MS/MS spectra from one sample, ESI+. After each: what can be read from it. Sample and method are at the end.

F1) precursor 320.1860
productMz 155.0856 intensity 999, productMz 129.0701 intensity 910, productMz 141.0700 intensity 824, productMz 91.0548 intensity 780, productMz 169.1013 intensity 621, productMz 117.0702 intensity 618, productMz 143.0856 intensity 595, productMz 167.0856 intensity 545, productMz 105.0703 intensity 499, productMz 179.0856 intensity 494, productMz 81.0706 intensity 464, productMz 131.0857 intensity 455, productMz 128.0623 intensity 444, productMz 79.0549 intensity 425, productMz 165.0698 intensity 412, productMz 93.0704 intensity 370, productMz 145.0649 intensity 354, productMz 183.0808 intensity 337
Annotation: Best ion formula, uncertain: C18H26NO4+. Observed at 4.8 min.
Peak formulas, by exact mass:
79.0549: C6H7+
81.0706: C6H9+
91.0548: C7H7+
93.0704: C7H9+
105.0703: C8H9+
117.0702: C9H9+
128.0623: C10H8+•
129.0701: C10H9+ (loss of C8H17NO4)
131.0857: C10H11+ (loss of C8H15NO4)
141.0700: C11H9+ (loss of C7H17NO4)
143.0856: C11H11+ (loss of C7H15NO4)
145.0649: C10H9O+ (loss of C8H17NO3)
155.0856: C12H11+ (loss of C6H15NO4)
165.0698: C13H9+ (loss of C5H17NO4)
167.0856: C13H11+ (loss of C5H15NO4)
169.1013: C13H13+ (loss of C5H13NO4)

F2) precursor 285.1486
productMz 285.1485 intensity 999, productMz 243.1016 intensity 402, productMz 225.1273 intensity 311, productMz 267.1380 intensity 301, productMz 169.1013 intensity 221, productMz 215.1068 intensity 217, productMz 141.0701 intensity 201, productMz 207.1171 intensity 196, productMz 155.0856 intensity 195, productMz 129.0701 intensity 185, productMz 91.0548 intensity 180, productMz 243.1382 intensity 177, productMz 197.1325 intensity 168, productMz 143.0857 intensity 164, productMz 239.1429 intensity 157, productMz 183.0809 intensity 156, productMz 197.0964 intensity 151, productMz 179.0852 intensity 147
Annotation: Composition C18H21O3+; not identified further. Observed at 4.8 min.
Peak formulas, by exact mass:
91.0548: C7H7+ (loss of C11H14O3)
129.0701: C10H9+ (loss of C8H12O3)
141.0701: C11H9+ (loss of C7H12O3)
143.0857: C11H11+ (loss of C7H10O3)
155.0856: C12H11+ (loss of C6H10O3)
169.1013: C13H13+ (loss of C5H8O3)
179.0852: C14H11+ (loss of C4H10O3)
183.0809: C13H11O+ (loss of C5H10O2)
197.0964: C14H13O+ (loss of C4H8O2)
197.1325: C15H17+ (loss of C3H4O3)
207.1171: C16H15+ (loss of C2H6O3)
215.1068: C14H15O2+ (loss of C4H6O)
225.1273: C16H17O+ (loss of C2H4O2)
239.1429: C17H19O+ (loss of CH2O2)
243.1016: C15H15O3+ (loss of C3H6)
243.1382: C16H19O2+ (loss of C2H2O)
267.1380: C18H19O2+ (loss of H2O)
285.1485: C18H21O3+ precursor

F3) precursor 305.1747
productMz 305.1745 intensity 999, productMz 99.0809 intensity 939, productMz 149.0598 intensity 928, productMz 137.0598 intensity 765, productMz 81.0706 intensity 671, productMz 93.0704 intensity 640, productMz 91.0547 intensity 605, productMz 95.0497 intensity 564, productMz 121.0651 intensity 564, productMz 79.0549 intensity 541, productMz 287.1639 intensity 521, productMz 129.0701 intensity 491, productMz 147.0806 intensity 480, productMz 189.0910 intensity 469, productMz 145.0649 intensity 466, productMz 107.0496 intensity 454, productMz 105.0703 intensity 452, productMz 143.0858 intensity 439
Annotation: Composition C18H25O4+; not identified further. Observed at 4.8 min.
Peak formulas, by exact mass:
79.0549: C6H7+
81.0706: C6H9+
91.0547: C7H7+
93.0704: C7H9+
95.0497: C6H7O+
99.0809: C6H11O+
105.0703: C8H9+
107.0496: C7H7O+ (loss of C11H18O3)
121.0651: C8H9O+ (loss of C10H16O3)
129.0701: C10H9+ (loss of C8H16O4)
137.0598: C8H9O2+ (loss of C10H16O2)
143.0858: C11H11+ (loss of C7H14O4)
145.0649: C10H9O+ (loss of C8H16O3)
147.0806: C10H11O+ (loss of C8H14O3)
149.0598: C9H9O2+ (loss of C9H16O2)
189.0910: C12H13O2+ (loss of C6H12O2)
287.1639: C18H23O3+ (loss of H2O)
305.1745: C18H25O4+ precursor

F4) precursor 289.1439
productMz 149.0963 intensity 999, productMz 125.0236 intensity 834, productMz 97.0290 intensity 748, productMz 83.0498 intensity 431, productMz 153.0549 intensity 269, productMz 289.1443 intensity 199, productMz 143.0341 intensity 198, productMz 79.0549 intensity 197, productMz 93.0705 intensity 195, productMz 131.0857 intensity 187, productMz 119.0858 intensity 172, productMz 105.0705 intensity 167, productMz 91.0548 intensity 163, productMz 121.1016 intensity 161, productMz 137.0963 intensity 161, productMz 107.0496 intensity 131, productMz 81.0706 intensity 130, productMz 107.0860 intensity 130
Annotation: Composition C17H21O4+; not identified further. Observed at 4.8 min.
Peak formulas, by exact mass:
79.0549: C6H7+
81.0706: C6H9+
83.0498: C5H7O+
91.0548: C7H7+ (loss of C10H14O4)
93.0705: C7H9+ (loss of C10H12O4)
97.0290: C5H5O2+ (loss of C12H16O2)
105.0705: C8H9+ (loss of C9H12O4)
107.0496: C7H7O+ (loss of C10H14O3)
107.0860: C8H11+ (loss of C9H10O4)
119.0858: C9H11+ (loss of C8H10O4)
121.1016: C9H13+ (loss of C8H8O4)
125.0236: C6H5O3+ (loss of C11H16O)
131.0857: C10H11+ (loss of C7H10O4)
137.0963: C9H13O+ (loss of C8H8O3)
143.0341: C6H7O4+ (loss of C11H14)
149.0963: C10H13O+ (loss of C7H8O3)
153.0549: C8H9O3+ (loss of C9H12O)
289.1443: C17H21O4+ precursor

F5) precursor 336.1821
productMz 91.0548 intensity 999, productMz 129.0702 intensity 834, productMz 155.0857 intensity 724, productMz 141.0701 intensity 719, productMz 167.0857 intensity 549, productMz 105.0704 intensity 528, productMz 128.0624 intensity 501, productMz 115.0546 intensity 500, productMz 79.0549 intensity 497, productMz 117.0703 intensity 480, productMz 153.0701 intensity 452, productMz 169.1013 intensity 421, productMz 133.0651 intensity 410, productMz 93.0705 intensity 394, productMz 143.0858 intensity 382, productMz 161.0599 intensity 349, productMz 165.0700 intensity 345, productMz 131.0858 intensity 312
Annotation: Likely formula C18H22O5 ([M+NH4]+, ion C18H26NO5+). Observed at 4.8 min.
Peak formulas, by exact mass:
79.0549: C6H7+
91.0548: C7H7+
93.0705: C7H9+
105.0704: C8H9+
115.0546: C9H7+
117.0703: C9H9+
128.0624: C10H8+•
129.0702: C10H9+
131.0858: C10H11+
133.0651: C9H9O+
141.0701: C11H9+ (loss of C7H17NO5)
143.0858: C11H11+ (loss of C7H15NO5)
153.0701: C12H9+ (loss of C6H17NO5)
155.0857: C12H11+ (loss of C6H15NO5)
161.0599: C10H9O2+ (loss of C8H17NO3)
165.0700: C13H9+ (loss of C5H17NO5)
167.0857: C13H11+ (loss of C5H15NO5)
169.1013: C13H13+ (loss of C5H13NO5)

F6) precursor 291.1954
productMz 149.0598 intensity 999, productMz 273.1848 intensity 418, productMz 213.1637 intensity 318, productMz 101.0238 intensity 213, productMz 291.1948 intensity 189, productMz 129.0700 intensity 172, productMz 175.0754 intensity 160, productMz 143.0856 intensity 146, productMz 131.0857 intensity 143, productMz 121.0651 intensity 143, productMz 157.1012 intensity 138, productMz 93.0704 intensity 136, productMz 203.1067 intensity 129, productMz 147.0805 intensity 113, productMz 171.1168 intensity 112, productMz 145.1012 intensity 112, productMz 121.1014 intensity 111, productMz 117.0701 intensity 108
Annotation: Composition C18H27O3+; not identified further. Observed at 4.8 min.
Peak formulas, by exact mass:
93.0704: C7H9+ (loss of C11H18O3)
101.0238: C4H5O3+ (loss of C14H22)
117.0701: C9H9+ (loss of C9H18O3)
121.0651: C8H9O+ (loss of C10H18O2)
121.1014: C9H13+ (loss of C9H14O3)
129.0700: C10H9+ (loss of C8H18O3)
131.0857: C10H11+ (loss of C8H16O3)
143.0856: C11H11+ (loss of C7H16O3)
145.1012: C11H13+ (loss of C7H14O3)
147.0805: C10H11O+ (loss of C8H16O2)
149.0598: C9H9O2+ (loss of C9H18O)
157.1012: C12H13+ (loss of C6H14O3)
171.1168: C13H15+ (loss of C5H12O3)
175.0754: C11H11O2+ (loss of C7H16O)
203.1067: C13H15O2+ (loss of C5H12O)
213.1637: C16H21+ (loss of C2H6O3)
273.1848: C18H25O2+ (loss of H2O)
291.1948: C18H27O3+ precursor

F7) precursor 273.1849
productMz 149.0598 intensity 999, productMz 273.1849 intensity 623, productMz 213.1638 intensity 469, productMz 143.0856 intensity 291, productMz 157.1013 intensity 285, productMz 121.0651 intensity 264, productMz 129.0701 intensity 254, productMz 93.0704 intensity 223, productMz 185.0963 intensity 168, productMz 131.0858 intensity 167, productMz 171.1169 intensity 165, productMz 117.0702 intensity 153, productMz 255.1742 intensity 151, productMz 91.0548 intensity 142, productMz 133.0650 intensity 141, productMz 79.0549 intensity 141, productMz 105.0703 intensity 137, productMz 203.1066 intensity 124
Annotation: Composition C18H25O2+; not identified further. Observed at 4.9 min.
Peak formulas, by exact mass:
79.0549: C6H7+ (loss of C12H18O2)
91.0548: C7H7+ (loss of C11H18O2)
93.0704: C7H9+ (loss of C11H16O2)
105.0703: C8H9+ (loss of C10H16O2)
117.0702: C9H9+ (loss of C9H16O2)
121.0651: C8H9O+ (loss of C10H16O)
129.0701: C10H9+ (loss of C8H16O2)
131.0858: C10H11+ (loss of C8H14O2)
133.0650: C9H9O+ (loss of C9H16O)
143.0856: C11H11+ (loss of C7H14O2)
149.0598: C9H9O2+ (loss of C9H16)
157.1013: C12H13+ (loss of C6H12O2)
171.1169: C13H15+ (loss of C5H10O2)
185.0963: C13H13O+ (loss of C5H12O)
203.1066: C13H15O2+ (loss of C5H10)
213.1638: C16H21+ (loss of C2H4O2)
255.1742: C18H23O+ (loss of H2O)
273.1849: C18H25O2+ precursor

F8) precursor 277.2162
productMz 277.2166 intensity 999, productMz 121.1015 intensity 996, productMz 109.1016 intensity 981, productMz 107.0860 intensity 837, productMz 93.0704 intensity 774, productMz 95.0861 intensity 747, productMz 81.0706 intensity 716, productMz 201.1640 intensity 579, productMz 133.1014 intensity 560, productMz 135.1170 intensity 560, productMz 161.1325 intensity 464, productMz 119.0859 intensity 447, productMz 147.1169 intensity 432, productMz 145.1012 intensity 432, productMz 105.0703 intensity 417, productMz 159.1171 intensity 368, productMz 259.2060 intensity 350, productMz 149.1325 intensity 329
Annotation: Composition C18H29O2+; not identified further. Likely class: Fatty Acyls. Observed at 4.9 min.
Peak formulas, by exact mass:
81.0706: C6H9+ (loss of C12H20O2)
93.0704: C7H9+ (loss of C11H20O2)
95.0861: C7H11+ (loss of C11H18O2)
105.0703: C8H9+ (loss of C10H20O2)
107.0860: C8H11+ (loss of C10H18O2)
109.1016: C8H13+ (loss of C10H16O2)
119.0859: C9H11+ (loss of C9H18O2)
121.1015: C9H13+ (loss of C9H16O2)
133.1014: C10H13+ (loss of C8H16O2)
135.1170: C10H15+ (loss of C8H14O2)
145.1012: C11H13+ (loss of C7H16O2)
147.1169: C11H15+ (loss of C7H14O2)
149.1325: C11H17+ (loss of C7H12O2)
159.1171: C12H15+ (loss of C6H14O2)
161.1325: C12H17+ (loss of C6H12O2)
201.1640: C15H21+ (loss of C3H8O2)
259.2060: C18H27O+ (loss of H2O)
277.2166: C18H29O2+ precursor

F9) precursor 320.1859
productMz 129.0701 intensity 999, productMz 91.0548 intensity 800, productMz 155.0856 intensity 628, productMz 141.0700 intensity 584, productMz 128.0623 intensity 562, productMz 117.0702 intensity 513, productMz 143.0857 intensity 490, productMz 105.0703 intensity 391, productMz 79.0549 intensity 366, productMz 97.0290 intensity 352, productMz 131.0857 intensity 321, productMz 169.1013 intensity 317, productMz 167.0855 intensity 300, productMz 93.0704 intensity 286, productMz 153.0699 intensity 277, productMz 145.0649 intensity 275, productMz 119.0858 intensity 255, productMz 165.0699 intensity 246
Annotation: Best ion formula, uncertain: C18H26NO4+. Observed at 4.9 min.
Peak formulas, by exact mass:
79.0549: C6H7+
91.0548: C7H7+
93.0704: C7H9+
97.0290: C5H5O2+
105.0703: C8H9+
117.0702: C9H9+
119.0858: C9H11+
128.0623: C10H8+•
129.0701: C10H9+ (loss of C8H17NO4)
131.0857: C10H11+ (loss of C8H15NO4)
141.0700: C11H9+ (loss of C7H17NO4)
143.0857: C11H11+ (loss of C7H15NO4)
145.0649: C10H9O+ (loss of C8H17NO3)
153.0699: C12H9+ (loss of C6H17NO4)
155.0856: C12H11+ (loss of C6H15NO4)
165.0699: C13H9+ (loss of C5H17NO4)
167.0855: C13H11+ (loss of C5H15NO4)
169.1013: C13H13+ (loss of C5H13NO4)

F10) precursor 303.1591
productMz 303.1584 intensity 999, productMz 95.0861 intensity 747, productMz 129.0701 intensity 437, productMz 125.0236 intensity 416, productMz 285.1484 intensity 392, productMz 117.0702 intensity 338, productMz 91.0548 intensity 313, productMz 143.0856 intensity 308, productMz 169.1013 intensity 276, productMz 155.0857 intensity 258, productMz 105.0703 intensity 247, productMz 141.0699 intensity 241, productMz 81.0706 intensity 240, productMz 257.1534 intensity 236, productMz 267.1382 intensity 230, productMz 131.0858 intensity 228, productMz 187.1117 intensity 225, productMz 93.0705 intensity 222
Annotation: Composition C18H23O4+; not identified further. Observed at 4.9 min.
Peak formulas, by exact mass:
81.0706: C6H9+
91.0548: C7H7+
93.0705: C7H9+
95.0861: C7H11+
105.0703: C8H9+ (loss of C10H14O4)
117.0702: C9H9+ (loss of C9H14O4)
125.0236: C6H5O3+ (loss of C12H18O)
129.0701: C10H9+ (loss of C8H14O4)
131.0858: C10H11+ (loss of C8H12O4)
141.0699: C11H9+ (loss of C7H14O4)
143.0856: C11H11+ (loss of C7H12O4)
155.0857: C12H11+ (loss of C6H12O4)
169.1013: C13H13+ (loss of C5H10O4)
187.1117: C13H15O+ (loss of C5H8O3)
257.1534: C17H21O2+ (loss of CH2O2)
267.1382: C18H19O2+ (loss of 2 H2O)
285.1484: C18H21O3+ (loss of H2O)
303.1584: C18H23O4+ precursor

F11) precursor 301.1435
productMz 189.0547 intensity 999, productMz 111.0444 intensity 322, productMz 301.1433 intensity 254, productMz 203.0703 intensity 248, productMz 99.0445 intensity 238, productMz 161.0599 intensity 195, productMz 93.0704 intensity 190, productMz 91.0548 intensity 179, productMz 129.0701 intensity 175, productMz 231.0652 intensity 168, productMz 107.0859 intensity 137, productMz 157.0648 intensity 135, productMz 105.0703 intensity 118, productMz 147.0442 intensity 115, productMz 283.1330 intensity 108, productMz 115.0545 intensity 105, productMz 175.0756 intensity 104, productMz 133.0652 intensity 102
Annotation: Composition C18H21O4+; not identified further. Observed at 4.9 min.
Peak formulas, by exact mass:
91.0548: C7H7+
93.0704: C7H9+
99.0445: C5H7O2+
105.0703: C8H9+ (loss of C10H12O4)
107.0859: C8H11+ (loss of C10H10O4)
111.0444: C6H7O2+ (loss of C12H14O2)
115.0545: C9H7+ (loss of C9H14O4)
129.0701: C10H9+ (loss of C8H12O4)
133.0652: C9H9O+ (loss of C9H12O3)
147.0442: C9H7O2+ (loss of C9H14O2)
157.0648: C11H9O+ (loss of C7H12O3)
161.0599: C10H9O2+ (loss of C8H12O2)
175.0756: C11H11O2+ (loss of C7H10O2)
189.0547: C11H9O3+ (loss of C7H12O)
203.0703: C12H11O3+ (loss of C6H10O)
231.0652: C13H11O4+ (loss of C5H10)
283.1330: C18H19O3+ (loss of H2O)
301.1433: C18H21O4+ precursor

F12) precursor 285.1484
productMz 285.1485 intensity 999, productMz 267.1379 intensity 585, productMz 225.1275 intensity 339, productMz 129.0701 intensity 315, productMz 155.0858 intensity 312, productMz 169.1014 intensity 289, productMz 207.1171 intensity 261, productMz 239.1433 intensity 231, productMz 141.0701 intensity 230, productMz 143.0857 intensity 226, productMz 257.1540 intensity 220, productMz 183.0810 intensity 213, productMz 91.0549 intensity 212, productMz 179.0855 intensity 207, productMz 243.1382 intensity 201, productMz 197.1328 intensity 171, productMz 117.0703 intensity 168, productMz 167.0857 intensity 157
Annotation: Composition C18H21O3+; not identified further. Observed at 4.9 min.
Peak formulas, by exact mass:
91.0549: C7H7+ (loss of C11H14O3)
117.0703: C9H9+ (loss of C9H12O3)
129.0701: C10H9+ (loss of C8H12O3)
141.0701: C11H9+ (loss of C7H12O3)
143.0857: C11H11+ (loss of C7H10O3)
155.0858: C12H11+ (loss of C6H10O3)
167.0857: C13H11+ (loss of C5H10O3)
169.1014: C13H13+ (loss of C5H8O3)
179.0855: C14H11+ (loss of C4H10O3)
183.0810: C13H11O+ (loss of C5H10O2)
197.1328: C15H17+ (loss of C3H4O3)
207.1171: C16H15+ (loss of C2H6O3)
225.1275: C16H17O+ (loss of C2H4O2)
239.1433: C17H19O+ (loss of CH2O2)
243.1382: C16H19O2+ (loss of C2H2O)
257.1540: C17H21O2+ (loss of CO)
267.1379: C18H19O2+ (loss of H2O)
285.1485: C18H21O3+ precursor

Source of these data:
Species: Stachytarpheta cayennensis
Mass spectrometer: Q Exactive
Material: plant
Latitude and longitude as deposited: 21.64 N, 158.07 W
Extract: methanol-water (4:1)
Method: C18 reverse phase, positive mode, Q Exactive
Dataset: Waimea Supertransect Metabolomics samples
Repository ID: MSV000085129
